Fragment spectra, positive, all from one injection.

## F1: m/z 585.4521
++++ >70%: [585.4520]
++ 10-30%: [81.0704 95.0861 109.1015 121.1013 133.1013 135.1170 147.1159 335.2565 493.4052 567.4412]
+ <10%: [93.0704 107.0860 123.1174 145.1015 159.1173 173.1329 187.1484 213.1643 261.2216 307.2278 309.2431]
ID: Ion formula C37H61O5+; adduct and structure open. RT = 369 s.
Fragment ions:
- 81.0704: C6H9+
- 93.0704: C7H9+
- 95.0861: C7H11+
- 107.0860: C8H11+
- 109.1015: C8H13+
- 121.1013: C9H13+
- 123.1174: C9H15+
- 133.1013: C10H13+
- 135.1170: C10H15+
- 145.1015: C11H13+
- 159.1173: C12H15+
- 173.1329: C13H17+
- 187.1484: C14H19+
- 213.1643: C16H21+
- 261.2216: C18H29O+
- 307.2278: C19H31O3+
- 309.2431: C19H33O3+
- 493.4052: C34H53O2+
- 567.4412: C37H59O4+
- 585.4520: C37H61O5+ precursor

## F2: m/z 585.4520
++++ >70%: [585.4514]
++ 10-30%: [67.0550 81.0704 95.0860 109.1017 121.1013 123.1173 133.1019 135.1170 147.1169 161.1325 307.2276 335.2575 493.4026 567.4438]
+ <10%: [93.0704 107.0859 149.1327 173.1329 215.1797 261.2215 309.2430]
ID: Ion formula C37H61O5+; adduct and structure open. RT = 370 s.
Fragment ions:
- 67.0550: C5H7+
- 81.0704: C6H9+
- 93.0704: C7H9+
- 95.0860: C7H11+
- 107.0859: C8H11+
- 109.1017: C8H13+
- 121.1013: C9H13+
- 123.1173: C9H15+
- 133.1019: C10H13+
- 135.1170: C10H15+
- 147.1169: C11H15+
- 149.1327: C11H17+
- 161.1325: C12H17+
- 173.1329: C13H17+
- 215.1797: C16H23+
- 261.2215: C18H29O+
- 307.2276: C19H31O3+
- 309.2430: C19H33O3+
- 335.2575: C21H35O3+
- 585.4514: C37H61O5+ precursor

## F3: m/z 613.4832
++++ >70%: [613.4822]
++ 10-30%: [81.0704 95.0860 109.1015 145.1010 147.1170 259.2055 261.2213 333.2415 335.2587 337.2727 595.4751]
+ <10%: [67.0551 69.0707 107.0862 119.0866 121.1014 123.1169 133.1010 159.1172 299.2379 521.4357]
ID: Likely formula C39H64O5 ([M+H]+, ion C39H65O5+). Likely class: Glycerolipids. RT = 370 s.
Fragment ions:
- 67.0551: C5H7+
- 69.0707: C5H9+
- 81.0704: C6H9+
- 95.0860: C7H11+
- 107.0862: C8H11+
- 109.1015: C8H13+
- 119.0866: C9H11+
- 121.1014: C9H13+
- 123.1169: C9H15+
- 133.1010: C10H13+
- 145.1010: C11H13+
- 147.1170: C11H15+
- 159.1172: C12H15+
- 259.2055: C18H27O+
- 261.2213: C18H29O+
- 299.2379: C21H31O+
- 335.2587: C21H35O3+
- 521.4357: C36H57O2+
- 613.4822: C39H65O5+ precursor

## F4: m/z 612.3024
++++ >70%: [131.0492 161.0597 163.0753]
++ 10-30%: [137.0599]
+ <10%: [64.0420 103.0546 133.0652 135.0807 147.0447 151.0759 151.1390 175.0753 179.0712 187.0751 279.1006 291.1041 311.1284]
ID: Likely formula C30H42O12 ([M+NH4]+, ion C30H46NO12+). RT = 365 s.
Fragment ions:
- 131.0492: C9H7O+
- 135.0807: C9H11O+
- 137.0599: C8H9O2+
- 151.0759: C9H11O2+
- 161.0597: C10H9O2+
- 163.0753: C10H11O2+
- 175.0753: C11H11O2+
- 187.0751: C12H11O2+
- 311.1284: C19H19O4+

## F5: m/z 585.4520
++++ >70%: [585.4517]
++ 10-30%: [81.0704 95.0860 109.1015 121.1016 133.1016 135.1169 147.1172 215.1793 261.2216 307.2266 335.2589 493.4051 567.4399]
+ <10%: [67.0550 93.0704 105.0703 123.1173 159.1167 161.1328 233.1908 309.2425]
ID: Ion formula C37H61O5+; adduct and structure open. RT = 368 s.
Fragment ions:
- 67.0550: C5H7+
- 81.0704: C6H9+
- 93.0704: C7H9+
- 95.0860: C7H11+
- 105.0703: C8H9+
- 109.1015: C8H13+
- 121.1016: C9H13+
- 123.1173: C9H15+
- 133.1016: C10H13+
- 135.1169: C10H15+
- 147.1172: C11H15+
- 159.1167: C12H15+
- 161.1328: C12H17+
- 215.1793: C16H23+
- 233.1908: C16H25O+
- 261.2216: C18H29O+
- 307.2266: C19H31O3+
- 309.2425: C19H33O3+
- 335.2589: C21H35O3+
- 493.4051: C34H53O2+
- 567.4399: C37H59O4+
- 585.4517: C37H61O5+ precursor

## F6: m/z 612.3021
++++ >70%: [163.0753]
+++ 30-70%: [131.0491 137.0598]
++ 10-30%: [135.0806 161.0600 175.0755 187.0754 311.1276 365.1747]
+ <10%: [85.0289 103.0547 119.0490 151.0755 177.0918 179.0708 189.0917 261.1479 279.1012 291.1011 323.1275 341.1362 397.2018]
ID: Likely formula C30H42O12 ([M+NH4]+, ion C30H46NO12+). RT = 373 s.
Fragment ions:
- 85.0289: C4H5O2+
- 103.0547: C8H7+
- 131.0491: C9H7O+
- 135.0806: C9H11O+
- 137.0598: C8H9O2+
- 151.0755: C9H11O2+
- 161.0600: C10H9O2+
- 163.0753: C10H11O2+
- 175.0755: C11H11O2+
- 179.0708: C10H11O3+
- 187.0754: C12H11O2+
- 279.1012: C18H15O3+
- 311.1276: C19H19O4+
- 323.1275: C20H19O4+

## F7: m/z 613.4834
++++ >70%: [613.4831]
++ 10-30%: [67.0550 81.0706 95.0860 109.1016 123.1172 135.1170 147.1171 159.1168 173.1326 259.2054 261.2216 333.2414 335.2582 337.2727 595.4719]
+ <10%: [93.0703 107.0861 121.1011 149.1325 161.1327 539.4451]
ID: Ion formula C39H65O5+; adduct and structure open. Likely class: Glycerolipids. RT = 371 s.
Fragment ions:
- 67.0550: C5H7+
- 81.0706: C6H9+
- 93.0703: C7H9+
- 95.0860: C7H11+
- 107.0861: C8H11+
- 109.1016: C8H13+
- 121.1011: C9H13+
- 123.1172: C9H15+
- 135.1170: C10H15+
- 147.1171: C11H15+
- 149.1325: C11H17+
- 159.1168: C12H15+
- 161.1327: C12H17+
- 173.1326: C13H17+
- 259.2054: C18H27O+
- 261.2216: C18H29O+
- 335.2582: C21H35O3+
- 539.4451: C36H59O3+
- 595.4719: C39H63O4+
- 613.4831: C39H65O5+ precursor

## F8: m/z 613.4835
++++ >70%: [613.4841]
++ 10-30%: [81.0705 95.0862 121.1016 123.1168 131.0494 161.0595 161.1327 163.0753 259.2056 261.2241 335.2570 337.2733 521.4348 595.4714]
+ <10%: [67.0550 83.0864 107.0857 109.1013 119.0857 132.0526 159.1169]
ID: Ion formula C39H65O5+; adduct and structure open. Likely class: Glycerolipids. RT = 365 s.
Fragment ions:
- 67.0550: C5H7+
- 81.0705: C6H9+
- 83.0864: C6H11+
- 95.0862: C7H11+
- 107.0857: C8H11+
- 109.1013: C8H13+
- 119.0857: C9H11+
- 121.1016: C9H13+
- 123.1168: C9H15+
- 131.0494: C9H7O+
- 159.1169: C12H15+
- 161.0595: C10H9O2+
- 161.1327: C12H17+
- 163.0753: C10H11O2+
- 259.2056: C18H27O+
- 337.2733: C21H37O3+
- 521.4348: C36H57O2+
- 595.4714: C39H63O4+
- 613.4841: C39H65O5+ precursor

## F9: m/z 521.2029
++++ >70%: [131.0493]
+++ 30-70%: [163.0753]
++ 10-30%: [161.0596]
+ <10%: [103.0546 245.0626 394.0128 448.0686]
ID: Ion formula C26H33O11+; adduct and structure open. RT = 362 s.
Fragment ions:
- 103.0546: C8H7+
- 131.0493: C9H7O+
- 161.0596: C10H9O2+
- 163.0753: C10H11O2+

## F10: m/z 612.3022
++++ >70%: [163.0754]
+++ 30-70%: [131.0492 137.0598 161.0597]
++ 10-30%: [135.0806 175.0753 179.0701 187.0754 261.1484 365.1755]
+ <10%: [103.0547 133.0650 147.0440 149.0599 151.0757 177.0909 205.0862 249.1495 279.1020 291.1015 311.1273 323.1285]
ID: Likely formula C30H42O12 ([M+NH4]+, ion C30H46NO12+). RT = 374 s.
Fragment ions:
- 103.0547: C8H7+
- 131.0492: C9H7O+
- 133.0650: C9H9O+
- 135.0806: C9H11O+
- 137.0598: C8H9O2+
- 147.0440: C9H7O2+
- 149.0599: C9H9O2+
- 151.0757: C9H11O2+
- 161.0597: C10H9O2+
- 163.0754: C10H11O2+
- 175.0753: C11H11O2+
- 177.0909: C11H13O2+
- 179.0701: C10H11O3+
- 187.0754: C12H11O2+
- 205.0862: C12H13O3+
- 249.1495: C15H21O3+
- 261.1484: C16H21O3+
- 279.1020: C18H15O3+
- 291.1015: C19H15O3+
- 311.1273: C19H19O4+
- 323.1285: C20H19O4+

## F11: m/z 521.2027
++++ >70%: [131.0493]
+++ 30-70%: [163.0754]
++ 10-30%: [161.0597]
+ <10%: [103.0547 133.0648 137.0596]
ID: Ion formula C26H33O11+; adduct and structure open. RT = 366 s.
Fragment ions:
- 103.0547: C8H7+
- 131.0493: C9H7O+
- 161.0597: C10H9O2+
- 163.0754: C10H11O2+

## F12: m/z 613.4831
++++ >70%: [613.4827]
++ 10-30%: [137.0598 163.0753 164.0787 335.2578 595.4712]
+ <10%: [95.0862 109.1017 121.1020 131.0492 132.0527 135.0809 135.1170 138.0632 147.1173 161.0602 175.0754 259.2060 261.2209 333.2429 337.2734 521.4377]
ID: Ion formula C39H65O5+; adduct and structure open. Likely class: Glycerolipids. RT = 373 s.
Fragment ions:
- 95.0862: C7H11+
- 109.1017: C8H13+
- 121.1020: C9H13+
- 131.0492: C9H7O+
- 135.0809: C9H11O+
- 135.1170: C10H15+
- 137.0598: C8H9O2+
- 147.1173: C11H15+
- 161.0602: C10H9O2+
- 163.0753: C10H11O2+
- 175.0754: C11H11O2+
- 259.2060: C18H27O+
- 261.2209: C18H29O+
- 333.2429: C21H33O3+
- 335.2578: C21H35O3+
- 337.2734: C21H37O3+
- 595.4712: C39H63O4+
- 613.4827: C39H65O5+ precursor

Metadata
Source: Ficus benghalensis
MS platform: Orbitrap Fusion
Setting: botanical garden, adult live plants
Material: leaf
Data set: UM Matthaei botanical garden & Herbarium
